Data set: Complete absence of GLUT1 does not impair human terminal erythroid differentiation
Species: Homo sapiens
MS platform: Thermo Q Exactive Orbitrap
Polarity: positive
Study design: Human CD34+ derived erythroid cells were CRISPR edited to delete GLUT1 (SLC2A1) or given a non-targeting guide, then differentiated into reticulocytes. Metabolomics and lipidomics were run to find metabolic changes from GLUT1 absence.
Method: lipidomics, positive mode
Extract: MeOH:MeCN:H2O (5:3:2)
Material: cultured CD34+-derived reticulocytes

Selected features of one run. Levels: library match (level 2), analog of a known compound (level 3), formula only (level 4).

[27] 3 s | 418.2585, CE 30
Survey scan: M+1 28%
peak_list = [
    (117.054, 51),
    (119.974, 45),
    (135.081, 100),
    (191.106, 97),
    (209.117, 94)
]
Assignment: Tentative composition C24H36NO5+. (p = 0.85).
Assigned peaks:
  209.117 C12H17O3+
  191.106 C12H15O2+
  135.081 C9H11O+
  117.054 C5H9O3+

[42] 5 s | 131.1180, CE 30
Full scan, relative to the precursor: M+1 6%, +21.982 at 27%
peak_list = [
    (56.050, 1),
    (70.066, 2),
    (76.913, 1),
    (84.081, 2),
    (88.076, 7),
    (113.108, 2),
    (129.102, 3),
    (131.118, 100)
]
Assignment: Tentative: 1-Piperazineethanol (C6H14N2O, [M+H]+), OCCN1CCNCC1, or a close isomer.
Assigned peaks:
  131.118 precursor
  113.108 C6H13N2+
  88.076 C4H10NO+
  84.081 C5H10N+
  70.066 C4H8N+
  56.050 C3H6N+

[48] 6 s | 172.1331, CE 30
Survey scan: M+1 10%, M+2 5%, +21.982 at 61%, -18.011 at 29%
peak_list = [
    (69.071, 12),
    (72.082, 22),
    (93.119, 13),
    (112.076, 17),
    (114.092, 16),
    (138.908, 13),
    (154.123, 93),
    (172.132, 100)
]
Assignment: C9H18NO2+; most likely C9H17NO2 as [M+H]+. No structure assigned. (p = 0.80).
Assigned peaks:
  172.132 precursor
  154.123 C9H16NO+
  114.092 C6H12NO+
  112.076 C6H10NO+
  72.082 C4H10N+
  69.071 C5H9+

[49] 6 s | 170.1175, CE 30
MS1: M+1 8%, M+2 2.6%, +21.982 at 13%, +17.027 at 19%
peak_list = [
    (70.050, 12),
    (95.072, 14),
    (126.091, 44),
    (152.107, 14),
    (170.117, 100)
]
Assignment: The ion is C9H16NO2+. (p = 0.98).
Assigned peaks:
  170.117 precursor
  152.107 C9H14NO+
  126.091 C7H12NO+

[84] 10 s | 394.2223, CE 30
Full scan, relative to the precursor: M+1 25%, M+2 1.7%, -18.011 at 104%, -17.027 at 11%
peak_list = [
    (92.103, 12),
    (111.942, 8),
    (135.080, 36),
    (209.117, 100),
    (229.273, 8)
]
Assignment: Best structure, with high confidence: Bisphenol A bis(2,3-dihydroxypropyl) ether, CC(C)(c1ccc(OCC(O)CO)cc1)c1ccc(OCC(O)CO)cc1 (C21H28O6, [M+NH4]+). Likely class: Benzene and substituted derivatives. (p = 0.93).
Assigned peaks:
  209.117 C12H17O3+
  135.080 C9H11O+
Ranked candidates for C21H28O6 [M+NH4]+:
  Bisphenol A bis(2,3-dihydroxypropyl) ether, CC(C)(c1ccc(OCC(O)CO)cc1)c1ccc(OCC(O)CO)cc1 (0.93)
  something else (0.07)
